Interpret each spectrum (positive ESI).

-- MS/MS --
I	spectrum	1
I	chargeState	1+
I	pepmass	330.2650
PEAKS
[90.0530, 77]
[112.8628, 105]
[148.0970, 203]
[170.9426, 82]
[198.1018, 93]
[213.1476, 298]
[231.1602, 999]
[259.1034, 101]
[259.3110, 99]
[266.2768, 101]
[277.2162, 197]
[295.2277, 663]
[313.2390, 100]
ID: The ion is C18H36NO4+. Estimated probability 1.00. Retention 6.9 min.
Peak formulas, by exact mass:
  231.1602 = C12H23O4+
  277.2162 = C18H29O2+
  295.2277 = C18H31O3+
  313.2390 = C18H33O4+

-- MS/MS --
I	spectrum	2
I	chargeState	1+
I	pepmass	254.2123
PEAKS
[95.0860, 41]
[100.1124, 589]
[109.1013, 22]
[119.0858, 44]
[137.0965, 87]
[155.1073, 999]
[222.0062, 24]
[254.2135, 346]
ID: The ion is C15H28NO2+. Estimated probability 0.99. Retention 4.5 min.
Peak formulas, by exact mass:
  95.0860 = C7H11+
  100.1124 = C6H14N+
  119.0858 = C9H11+
  137.0965 = C9H13O+
  155.1073 = C9H15O2+
  254.2135 = C15H28NO2+ precursor

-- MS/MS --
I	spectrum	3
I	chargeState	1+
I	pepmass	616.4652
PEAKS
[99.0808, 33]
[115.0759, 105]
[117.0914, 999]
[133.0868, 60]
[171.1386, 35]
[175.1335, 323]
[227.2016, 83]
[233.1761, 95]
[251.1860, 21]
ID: PPG (10), CC(O)COC(C)COC(C)COC(C)COC(C)COC(C)COC(C)COC(C)COC(C)COC(C)CO or a close isomer (C30H62O11, [M+NH4]+). Estimated probability 0.92. Retention 3.8 min.
Possible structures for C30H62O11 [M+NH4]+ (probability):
  PPG (10), CC(O)COC(C)COC(C)COC(C)COC(C)COC(C)COC(C)COC(C)COC(C)COC(C)CO, p=47%
  CC(O)COC(C)COC(C)COC(C)COC(C)COCC(C)OCC(C)OCC(C)OCC(C)OCC(C)O, p=10%
  none of these, p=43%
Peak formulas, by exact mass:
  115.0759 = C6H11O2+
  117.0914 = C6H13O2+
  133.0868 = C6H13O3+
  175.1335 = C9H19O3+
  227.2016 = C14H27O2+
  233.1761 = C12H25O4+

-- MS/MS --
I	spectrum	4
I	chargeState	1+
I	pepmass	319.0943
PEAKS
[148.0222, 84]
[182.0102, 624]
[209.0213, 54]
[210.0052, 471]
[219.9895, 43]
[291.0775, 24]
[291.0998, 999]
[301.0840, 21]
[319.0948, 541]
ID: C16H19N2OS2+; most likely C16H18N2OS2 as [M+H]+. No structure assigned. Estimated probability 0.87. Retention 4.1 min.
Peak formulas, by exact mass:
  148.0222 = C8H6NS+
  182.0102 = C8H8NS2+
  209.0213 = C9H9N2S2+
  210.0052 = C9H8NOS2+
  219.9895 = C10H6NOS2+
  291.0998 = C15H19N2S2+
  319.0948 = C16H19N2OS2+ precursor

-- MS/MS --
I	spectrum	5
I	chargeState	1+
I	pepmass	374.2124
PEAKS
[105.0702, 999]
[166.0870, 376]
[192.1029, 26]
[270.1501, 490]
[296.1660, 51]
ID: The ion is C25H28NO2+. Estimated probability 0.98. Retention 6.8 min.
Peak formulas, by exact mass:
  105.0702 = C8H9+
  166.0870 = C9H12NO2+
  270.1501 = C17H20NO2+
  296.1660 = C19H22NO2+

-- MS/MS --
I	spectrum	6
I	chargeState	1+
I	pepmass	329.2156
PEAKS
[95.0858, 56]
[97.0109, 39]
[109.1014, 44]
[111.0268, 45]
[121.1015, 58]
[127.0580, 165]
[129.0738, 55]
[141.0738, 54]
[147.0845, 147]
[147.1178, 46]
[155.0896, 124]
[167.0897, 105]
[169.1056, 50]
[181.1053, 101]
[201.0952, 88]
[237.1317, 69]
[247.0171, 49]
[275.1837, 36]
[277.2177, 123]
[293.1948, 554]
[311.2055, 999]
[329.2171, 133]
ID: Ion formula probably C18H33O3S+. Estimated probability 0.54. Retention 3.2 min.
Peak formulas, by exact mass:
  95.0858 = C7H11+
  109.1014 = C8H13+
  111.0268 = C6H7S+
  121.1015 = C9H13+
  127.0580 = C7H11S+
  129.0738 = C7H13S+
  141.0738 = C8H13S+
  147.0845 = C7H15OS+
  147.1178 = C11H15+
  155.0896 = C9H15S+
  167.0897 = C10H15S+
  169.1056 = C10H17S+
  181.1053 = C11H17S+
  201.0952 = C10H17O2S+
  277.2177 = C18H29O2+
  293.1948 = C18H29OS+
  311.2055 = C18H31O2S+
  329.2171 = C18H33O3S+ precursor

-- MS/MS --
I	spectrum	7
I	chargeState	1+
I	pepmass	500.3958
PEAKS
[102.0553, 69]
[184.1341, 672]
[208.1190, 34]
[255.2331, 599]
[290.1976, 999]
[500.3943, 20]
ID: Ion formula probably C28H54NO6+. Estimated probability 0.85. Retention 10.1 min.
Peak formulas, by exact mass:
  102.0553 = C4H8NO2+
  184.1341 = C10H18NO2+
  255.2331 = C16H31O2+
  290.1976 = C14H28NO5+
  500.3943 = C28H54NO6+ precursor

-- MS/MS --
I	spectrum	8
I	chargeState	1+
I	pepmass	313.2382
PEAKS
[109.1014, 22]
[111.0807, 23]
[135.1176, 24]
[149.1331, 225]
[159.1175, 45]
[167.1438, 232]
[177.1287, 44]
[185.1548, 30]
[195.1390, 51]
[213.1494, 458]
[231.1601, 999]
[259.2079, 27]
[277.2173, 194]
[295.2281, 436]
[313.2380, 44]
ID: The ion is C18H33O4+. Estimated probability 1.00. Retention 7.1 min.
Possible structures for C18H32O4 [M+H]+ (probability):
  C=CCCCCOC(=O)CCCCCCCCCCC(=O)O (in silico), p=7%
  1,8-dioxacycloicosane-9,20-dione, O=C1CCCCCCCCCCC(=O)OCCCCCCO1, p=5%
  none of these, p=88%
Peak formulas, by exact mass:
  149.1331 = C11H17+
  159.1175 = C12H15+
  167.1438 = C11H19O+
  195.1390 = C12H19O2+
  213.1494 = C12H21O3+
  231.1601 = C12H23O4+
  277.2173 = C18H29O2+
  295.2281 = C18H31O3+
  313.2380 = C18H33O4+ precursor

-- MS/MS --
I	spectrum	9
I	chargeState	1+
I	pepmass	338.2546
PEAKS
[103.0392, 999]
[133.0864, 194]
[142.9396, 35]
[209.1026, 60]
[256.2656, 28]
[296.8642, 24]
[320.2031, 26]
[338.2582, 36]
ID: C16H36NO6+; most likely C16H32O6 as [M+NH4]+. No structure assigned. Estimated probability 0.98. Retention 5.8 min.
Peak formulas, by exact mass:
  103.0392 = C4H7O3+
  133.0864 = C6H13O3+
  209.1026 = C8H17O6+
  338.2582 = C16H36NO6+ precursor

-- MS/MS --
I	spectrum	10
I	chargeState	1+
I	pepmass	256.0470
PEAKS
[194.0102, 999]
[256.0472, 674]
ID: C11H14NO2S2+; most likely C11H13NO2S2 as [M+H]+. No structure assigned. Estimated probability 0.99. Retention 3.2 min.
Possible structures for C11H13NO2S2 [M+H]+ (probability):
  2-[2-(1,3-benzothiazol-2-ylsulfanyl)ethoxy]ethanol, OCCOCCSc1nc2ccccc2s1, p=48%
  none of these, p=52%
Peak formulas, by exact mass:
  194.0102 = C9H8NS2+
  256.0472 = C11H14NO2S2+ precursor

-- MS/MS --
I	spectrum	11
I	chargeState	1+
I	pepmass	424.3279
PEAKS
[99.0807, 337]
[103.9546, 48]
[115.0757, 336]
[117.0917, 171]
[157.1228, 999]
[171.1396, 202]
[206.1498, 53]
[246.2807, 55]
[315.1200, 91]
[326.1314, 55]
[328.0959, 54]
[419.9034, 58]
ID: C21H46NO7+; most likely C21H42O7 as [M+NH4]+. No structure assigned. Estimated probability 0.93. Retention 4.2 min.
Possible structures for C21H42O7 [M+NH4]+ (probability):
  C=CCOCC(C)OCC(C)OCC(C)OCC(C)OCC(C)OCC(C)O, p=27%
  none of these, p=73%
Peak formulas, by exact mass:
  99.0807 = C6H11O+
  115.0757 = C6H11O2+
  117.0917 = C6H13O2+
  157.1228 = C9H17O2+

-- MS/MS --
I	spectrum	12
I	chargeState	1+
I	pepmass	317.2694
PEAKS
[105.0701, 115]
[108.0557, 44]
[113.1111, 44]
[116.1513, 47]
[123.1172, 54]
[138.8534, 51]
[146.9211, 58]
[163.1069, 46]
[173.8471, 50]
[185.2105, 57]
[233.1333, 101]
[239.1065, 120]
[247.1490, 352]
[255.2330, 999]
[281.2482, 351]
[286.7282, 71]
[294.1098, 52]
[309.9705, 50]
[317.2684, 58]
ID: C18H37O4+; most likely C18H36O4 as [M+H]+. No structure assigned. Estimated probability 0.96. Retention 8.6 min.
Possible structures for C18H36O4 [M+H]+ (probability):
  2-(2-hydroxyethoxy)ethyl tetradecanoate, CCCCCCCCCCCCCC(=O)OCCOCCO, p=27%
  none of these, p=73%
Peak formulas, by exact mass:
  105.0701 = C8H9+
  123.1172 = C9H15+
  255.2330 = C16H31O2+
  281.2482 = C18H33O2+
  317.2684 = C18H37O4+ precursor

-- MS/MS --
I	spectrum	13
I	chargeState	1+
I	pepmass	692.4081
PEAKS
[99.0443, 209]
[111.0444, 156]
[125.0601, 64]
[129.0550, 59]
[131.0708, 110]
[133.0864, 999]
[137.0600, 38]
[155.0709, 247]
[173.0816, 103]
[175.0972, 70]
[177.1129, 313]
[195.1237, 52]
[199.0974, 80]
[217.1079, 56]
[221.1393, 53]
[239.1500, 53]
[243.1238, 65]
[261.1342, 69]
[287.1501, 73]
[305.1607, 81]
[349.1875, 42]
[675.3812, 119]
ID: Ion formula probably C30H62NO16+. Estimated probability 0.52. Retention 2.4 min.
Peak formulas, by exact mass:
  99.0443 = C5H7O2+
  111.0444 = C6H7O2+
  125.0601 = C7H9O2+
  129.0550 = C6H9O3+
  131.0708 = C6H11O3+
  133.0864 = C6H13O3+
  155.0709 = C8H11O3+
  173.0816 = C8H13O4+
  175.0972 = C8H15O4+
  177.1129 = C8H17O4+
  195.1237 = C8H19O5+
  199.0974 = C10H15O4+
  217.1079 = C10H17O5+
  221.1393 = C10H21O5+
  239.1500 = C10H23O6+
  243.1238 = C12H19O5+
  261.1342 = C12H21O6+
  287.1501 = C14H23O6+
  305.1607 = C14H25O7+
  349.1875 = C16H29O8+
  675.3812 = C30H59O16+

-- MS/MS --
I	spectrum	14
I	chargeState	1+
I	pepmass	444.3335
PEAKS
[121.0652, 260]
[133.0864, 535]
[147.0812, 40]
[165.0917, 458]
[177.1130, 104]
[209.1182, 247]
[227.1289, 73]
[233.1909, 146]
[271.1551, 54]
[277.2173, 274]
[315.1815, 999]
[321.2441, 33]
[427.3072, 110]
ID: The ion is C24H46NO6+. Class: Benzene and substituted derivatives. Estimated probability 1.00. Retention 6.2 min.
Peak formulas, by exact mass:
  121.0652 = C8H9O+
  165.0917 = C10H13O2+
  209.1182 = C12H17O3+
  227.1289 = C12H19O4+
  233.1909 = C16H25O+
  271.1551 = C14H23O5+
  315.1815 = C16H27O6+
  427.3072 = C24H43O6+

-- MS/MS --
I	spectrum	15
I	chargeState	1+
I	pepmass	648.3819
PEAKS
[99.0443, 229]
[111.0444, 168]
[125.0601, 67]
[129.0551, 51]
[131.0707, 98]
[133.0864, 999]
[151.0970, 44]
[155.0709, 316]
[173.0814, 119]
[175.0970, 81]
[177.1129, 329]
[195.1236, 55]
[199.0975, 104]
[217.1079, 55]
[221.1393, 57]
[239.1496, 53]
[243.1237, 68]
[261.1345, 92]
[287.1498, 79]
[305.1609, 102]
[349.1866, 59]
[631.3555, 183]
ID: C28H58NO15+; most likely C28H54O15 as [M+NH4]+. No structure assigned. Estimated probability 0.78. Retention 2.4 min.
Peak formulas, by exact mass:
  99.0443 = C5H7O2+
  111.0444 = C6H7O2+
  125.0601 = C7H9O2+
  129.0551 = C6H9O3+
  131.0707 = C6H11O3+
  133.0864 = C6H13O3+
  151.0970 = C6H15O4+
  155.0709 = C8H11O3+
  173.0814 = C8H13O4+
  175.0970 = C8H15O4+
  177.1129 = C8H17O4+
  195.1236 = C8H19O5+
  199.0975 = C10H15O4+
  217.1079 = C10H17O5+
  221.1393 = C10H21O5+
  239.1496 = C10H23O6+
  243.1237 = C12H19O5+
  261.1345 = C12H21O6+
  287.1498 = C14H23O6+
  305.1609 = C14H25O7+
  349.1866 = C16H29O8+
  631.3555 = C28H55O15+

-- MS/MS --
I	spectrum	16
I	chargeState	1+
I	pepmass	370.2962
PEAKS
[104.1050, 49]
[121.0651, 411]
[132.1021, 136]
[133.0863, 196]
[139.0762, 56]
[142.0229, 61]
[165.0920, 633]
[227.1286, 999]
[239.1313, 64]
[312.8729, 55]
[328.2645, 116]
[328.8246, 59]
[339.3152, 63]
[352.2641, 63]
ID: The ion is C21H40NO4+. Class: Phenol ethers. Estimated probability 1.00. Retention 7.3 min.
Peak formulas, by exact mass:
  121.0651 = C8H9O+
  139.0762 = C8H11O2+
  165.0920 = C10H13O2+
  227.1286 = C12H19O4+

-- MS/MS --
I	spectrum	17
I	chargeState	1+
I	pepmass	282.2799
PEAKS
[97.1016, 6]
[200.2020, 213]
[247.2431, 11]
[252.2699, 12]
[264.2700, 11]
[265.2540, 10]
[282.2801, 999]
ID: The ion is C18H36NO+. Estimated probability 0.99. Retention 8.5 min.
Peak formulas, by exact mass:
  200.2020 = C12H26NO+
  247.2431 = C18H31+
  252.2699 = C17H34N+
  264.2700 = C18H34N+
  265.2540 = C18H33O+
  282.2801 = C18H36NO+ precursor

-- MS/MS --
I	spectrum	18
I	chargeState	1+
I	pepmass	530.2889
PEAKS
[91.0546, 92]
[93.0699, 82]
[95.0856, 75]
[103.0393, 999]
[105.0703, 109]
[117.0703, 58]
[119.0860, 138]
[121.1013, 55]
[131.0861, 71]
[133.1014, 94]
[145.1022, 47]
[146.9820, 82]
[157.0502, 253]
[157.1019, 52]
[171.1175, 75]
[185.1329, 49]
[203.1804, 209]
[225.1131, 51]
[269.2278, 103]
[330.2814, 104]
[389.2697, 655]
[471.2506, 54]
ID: The ion is C26H45NO8P+. Class: Glycerophospholipids. Estimated probability 0.98. Retention 7.0 min.
Peak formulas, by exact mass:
  91.0546 = C7H7+
  93.0699 = C7H9+
  95.0856 = C7H11+
  103.0393 = C4H7O3+
  105.0703 = C8H9+
  117.0703 = C9H9+
  119.0860 = C9H11+
  121.1013 = C9H13+
  131.0861 = C10H11+
  133.1014 = C10H13+
  145.1022 = C11H13+
  157.0502 = C7H9O4+
  157.1019 = C12H13+
  171.1175 = C13H15+
  185.1329 = C14H17+
  203.1804 = C15H23+
  225.1131 = C12H17O4+
  269.2278 = C20H29+
  389.2697 = C24H37O4+

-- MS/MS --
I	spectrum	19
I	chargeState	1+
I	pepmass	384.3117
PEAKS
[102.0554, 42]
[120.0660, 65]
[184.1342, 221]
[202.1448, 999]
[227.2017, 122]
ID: The ion is C22H42NO4+. Estimated probability 0.98. Retention 9.1 min.
Peak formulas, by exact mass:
  102.0554 = C4H8NO2+
  120.0660 = C4H10NO3+
  184.1342 = C10H18NO2+
  202.1448 = C10H20NO3+
  227.2017 = C14H27O2+

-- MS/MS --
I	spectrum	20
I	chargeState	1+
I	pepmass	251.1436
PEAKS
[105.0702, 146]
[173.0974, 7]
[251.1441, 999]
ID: The ion is C18H19O+. Estimated probability 0.98. Retention 8.6 min.
Peak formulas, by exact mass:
  105.0702 = C8H9+
  173.0974 = C12H13O+
  251.1441 = C18H19O+ precursor

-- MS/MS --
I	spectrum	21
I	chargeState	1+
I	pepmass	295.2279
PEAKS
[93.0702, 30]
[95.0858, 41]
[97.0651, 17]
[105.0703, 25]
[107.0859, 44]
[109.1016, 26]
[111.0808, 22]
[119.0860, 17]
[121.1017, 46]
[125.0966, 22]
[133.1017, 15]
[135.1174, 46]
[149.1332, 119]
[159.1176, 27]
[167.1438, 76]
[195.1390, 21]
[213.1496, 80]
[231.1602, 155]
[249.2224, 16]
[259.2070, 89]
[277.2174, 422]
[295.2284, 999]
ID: The ion is C18H31O3+. Estimated probability 0.99. Retention 7.0 min.
Peak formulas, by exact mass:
  93.0702 = C7H9+
  95.0858 = C7H11+
  105.0703 = C8H9+
  107.0859 = C8H11+
  109.1016 = C8H13+
  111.0808 = C7H11O+
  121.1017 = C9H13+
  125.0966 = C8H13O+
  135.1174 = C10H15+
  149.1332 = C11H17+
  159.1176 = C12H15+
  167.1438 = C11H19O+
  195.1390 = C12H19O2+
  213.1496 = C12H21O3+
  259.2070 = C18H27O+
  277.2174 = C18H29O2+
  295.2284 = C18H31O3+ precursor

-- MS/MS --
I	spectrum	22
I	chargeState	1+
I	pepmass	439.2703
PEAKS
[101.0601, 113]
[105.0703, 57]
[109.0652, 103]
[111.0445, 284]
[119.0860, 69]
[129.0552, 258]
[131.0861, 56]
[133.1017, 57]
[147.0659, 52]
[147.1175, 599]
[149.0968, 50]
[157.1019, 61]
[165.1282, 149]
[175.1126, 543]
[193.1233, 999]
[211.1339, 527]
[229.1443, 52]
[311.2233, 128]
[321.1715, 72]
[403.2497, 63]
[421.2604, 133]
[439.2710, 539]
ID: The ion is C24H39O7+. Estimated probability 0.96. Retention 4.8 min.
Peak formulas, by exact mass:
  101.0601 = C5H9O2+
  105.0703 = C8H9+
  109.0652 = C7H9O+
  111.0445 = C6H7O2+
  119.0860 = C9H11+
  129.0552 = C6H9O3+
  131.0861 = C10H11+
  133.1017 = C10H13+
  147.0659 = C6H11O4+
  147.1175 = C11H15+
  149.0968 = C10H13O+
  157.1019 = C12H13+
  165.1282 = C11H17O+
  175.1126 = C12H15O+
  193.1233 = C12H17O2+
  211.1339 = C12H19O3+
  229.1443 = C12H21O4+
  311.2233 = C18H31O4+
  321.1715 = C18H25O5+
  403.2497 = C24H35O5+
  421.2604 = C24H37O6+
  439.2710 = C24H39O7+ precursor

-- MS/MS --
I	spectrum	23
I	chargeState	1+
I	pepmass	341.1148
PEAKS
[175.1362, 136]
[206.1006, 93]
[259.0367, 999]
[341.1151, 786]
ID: C19H21N2S2+; most likely C19H20N2S2 as [M+H]+. No structure assigned. Estimated probability 0.98. Retention 9.1 min.
Possible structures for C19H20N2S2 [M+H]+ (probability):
  c1ccc2sc(Sc3ccc(NC4CCCCC4)cc3)nc2c1 (in silico), p=16%
  none of these, p=84%
Peak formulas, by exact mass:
  175.1362 = C12H17N+•
  206.1006 = C12H16NS+
  259.0367 = C13H11N2S2+
  341.1151 = C19H21N2S2+ precursor

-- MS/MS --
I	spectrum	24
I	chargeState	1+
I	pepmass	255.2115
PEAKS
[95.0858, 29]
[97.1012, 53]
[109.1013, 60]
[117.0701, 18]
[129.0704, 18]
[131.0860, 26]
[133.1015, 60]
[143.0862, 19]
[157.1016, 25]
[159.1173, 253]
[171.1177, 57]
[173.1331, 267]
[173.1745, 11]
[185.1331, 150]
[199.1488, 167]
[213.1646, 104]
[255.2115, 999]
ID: The ion is C19H27+. Estimated probability 1.00. Retention 7.3 min.
Possible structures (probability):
  18-Norabieta-8,11,13-trien-4-ol, CC(C)c1ccc2c(c1)CCC1C(C)(O)CCCC21C as [M+H-H2O]+, p=33%
  C=C1CCCC2(C)c3ccc(C(C)C)cc3CCC12 as [M+H]+, p=17%
  CC1=CCC2(C)c3ccc(C(C)C)cc3CCC2C1 as [M+H]+, p=4%
  none of these, p=46%
Peak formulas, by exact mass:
  95.0858 = C7H11+
  97.1012 = C7H13+
  109.1013 = C8H13+
  117.0701 = C9H9+
  129.0704 = C10H9+
  131.0860 = C10H11+
  133.1015 = C10H13+
  143.0862 = C11H11+
  157.1016 = C12H13+
  159.1173 = C12H15+
  171.1177 = C13H15+
  173.1331 = C13H17+
  185.1331 = C14H17+
  199.1488 = C15H19+
  213.1646 = C16H21+
  255.2115 = C19H27+ precursor

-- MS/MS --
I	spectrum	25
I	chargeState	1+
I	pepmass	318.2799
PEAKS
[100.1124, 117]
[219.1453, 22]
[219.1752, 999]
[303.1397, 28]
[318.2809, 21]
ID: The ion is C21H36NO+. Estimated probability 0.99. Retention 5.3 min.
Peak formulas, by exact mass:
  100.1124 = C6H14N+
  219.1752 = C15H23O+
  318.2809 = C21H36NO+ precursor

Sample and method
Organism or sample type: Homo sapiens
Instrument: LTQ Orbitrap Velos
Material: cells
Strain: HEK293T-ACE2
Treatment: SARS-CoV-2 infection (USA-WA1/2020)
Title: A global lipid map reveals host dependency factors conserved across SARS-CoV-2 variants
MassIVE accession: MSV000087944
